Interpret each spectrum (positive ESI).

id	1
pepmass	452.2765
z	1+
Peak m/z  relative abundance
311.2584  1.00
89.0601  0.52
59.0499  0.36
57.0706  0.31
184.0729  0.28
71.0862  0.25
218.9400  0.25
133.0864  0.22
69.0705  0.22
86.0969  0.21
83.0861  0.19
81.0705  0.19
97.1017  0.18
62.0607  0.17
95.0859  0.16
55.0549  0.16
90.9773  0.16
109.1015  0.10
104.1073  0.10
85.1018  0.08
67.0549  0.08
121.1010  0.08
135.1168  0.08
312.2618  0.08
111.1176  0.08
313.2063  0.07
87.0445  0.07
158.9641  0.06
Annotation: Composition C21H43NO7P+; not identified further. Class: Glycerophospholipids. Confidence 0.99. RT 2262 s.
Peak assignments: 55.0549 C4H7+ | 57.0706 C4H9+ | 59.0499 C3H7O+ | 62.0607 C2H8NO+ | 67.0549 C5H7+ | 69.0705 C5H9+ | 71.0862 C5H11+ | 81.0705 C6H9+ | 83.0861 C6H11+ | 85.1018 C6H13+ | 86.0969 C5H12N+ | 87.0445 C4H7O2+ | 89.0601 C4H9O2+ | 95.0859 C7H11+ | 97.1017 C7H13+ | 104.1073 C5H14NO+ | 109.1015 C8H13+ | 111.1176 C8H15+ | 121.1010 C9H13+ | 133.0864 C6H13O3+ | 135.1168 C10H15+ | 184.0729 C5H15NO4P+ | 311.2584 C19H35O3+ (loss of C2H8NO4P)

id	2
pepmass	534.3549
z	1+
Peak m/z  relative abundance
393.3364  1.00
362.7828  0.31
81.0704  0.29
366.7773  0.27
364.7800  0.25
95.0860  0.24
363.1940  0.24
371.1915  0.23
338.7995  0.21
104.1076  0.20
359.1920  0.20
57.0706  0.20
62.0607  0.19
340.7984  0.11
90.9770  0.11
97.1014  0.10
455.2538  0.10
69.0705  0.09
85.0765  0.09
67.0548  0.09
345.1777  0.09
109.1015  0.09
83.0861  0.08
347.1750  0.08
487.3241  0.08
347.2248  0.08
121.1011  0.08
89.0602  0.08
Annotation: Fragments are those of a lysophosphatidylethanolamine. Mass fits LPE 22:2, C27H52NO7P, as [M+H]+. RT 2245 s.
Peak assignments: 57.0706 C4H9+ | 62.0607 C2H8NO+ | 67.0548 C5H7+ | 69.0705 C5H9+ | 81.0704 C6H9+ | 83.0861 C6H11+ | 95.0860 C7H11+ | 97.1014 C7H13+ | 109.1015 C8H13+ | 121.1011 C9H13+ | 363.1940 C17H32O6P+ (loss of C10H21NO) | 393.3364 C25H45O3+ (loss of C2H8NO4P)

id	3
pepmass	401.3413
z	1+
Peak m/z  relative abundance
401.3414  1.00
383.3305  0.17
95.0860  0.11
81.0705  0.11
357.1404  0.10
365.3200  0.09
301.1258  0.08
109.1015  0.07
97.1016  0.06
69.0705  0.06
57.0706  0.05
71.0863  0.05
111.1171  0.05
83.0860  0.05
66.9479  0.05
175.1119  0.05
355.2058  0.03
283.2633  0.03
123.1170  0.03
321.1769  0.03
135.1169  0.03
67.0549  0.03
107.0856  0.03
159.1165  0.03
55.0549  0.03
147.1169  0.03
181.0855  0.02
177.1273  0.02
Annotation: Composition C27H45O2+; not identified further. Confidence 0.99. RT 2246 s.
Peak assignments: 55.0549 C4H7+ | 57.0706 C4H9+ | 67.0549 C5H7+ | 69.0705 C5H9+ | 71.0863 C5H11+ | 81.0705 C6H9+ | 83.0860 C6H11+ | 95.0860 C7H11+ | 97.1016 C7H13+ | 107.0856 C8H11+ | 109.1015 C8H13+ | 111.1171 C8H15+ | 123.1170 C9H15+ | 135.1169 C10H15+ | 147.1169 C11H15+ | 159.1165 C12H15+ | 175.1119 C12H15O+ | 177.1273 C12H17O+ | 283.2633 C18H35O2+ (loss of C9H10) | 365.3200 C27H41+ (loss of 2 H2O) | 383.3305 C27H43O+ (loss of H2O) | 401.3414 C27H45O2+ precursor

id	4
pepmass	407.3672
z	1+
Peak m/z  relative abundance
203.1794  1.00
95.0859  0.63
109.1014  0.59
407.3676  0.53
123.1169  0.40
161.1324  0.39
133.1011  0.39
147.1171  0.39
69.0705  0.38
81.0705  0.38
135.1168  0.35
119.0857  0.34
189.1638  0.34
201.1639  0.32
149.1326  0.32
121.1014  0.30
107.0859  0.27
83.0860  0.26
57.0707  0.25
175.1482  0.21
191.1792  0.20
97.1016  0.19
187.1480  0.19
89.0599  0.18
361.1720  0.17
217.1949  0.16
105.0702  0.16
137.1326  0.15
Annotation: Composition C30H47+; not identified further. Confidence 0.92. RT 2262 s.
Peak assignments: 57.0707 C4H9+ | 69.0705 C5H9+ | 81.0705 C6H9+ | 83.0860 C6H11+ | 95.0859 C7H11+ | 97.1016 C7H13+ | 105.0702 C8H9+ | 107.0859 C8H11+ | 109.1014 C8H13+ | 119.0857 C9H11+ | 121.1014 C9H13+ | 123.1169 C9H15+ | 133.1011 C10H13+ | 135.1168 C10H15+ | 137.1326 C10H17+ | 147.1171 C11H15+ | 149.1326 C11H17+ | 161.1324 C12H17+ | 175.1482 C13H19+ | 187.1480 C14H19+ | 189.1638 C14H21+ | 191.1792 C14H23+ | 201.1639 C15H21+ | 203.1794 C15H23+ | 217.1949 C16H25+ (loss of C14H22) | 407.3676 C30H47+ precursor

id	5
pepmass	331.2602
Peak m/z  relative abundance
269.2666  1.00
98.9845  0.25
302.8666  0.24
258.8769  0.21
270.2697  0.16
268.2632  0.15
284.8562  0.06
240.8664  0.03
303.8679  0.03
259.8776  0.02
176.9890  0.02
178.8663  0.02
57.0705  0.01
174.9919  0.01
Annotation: No annotation. RT 2258 s.

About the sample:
Organism or sample type: Bathymodiolus azoricus
Instrument: Q Exactive
Preparation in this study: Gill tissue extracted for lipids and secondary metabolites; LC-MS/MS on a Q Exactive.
Material: gill tissue
Data set: Bathymodiolus comp
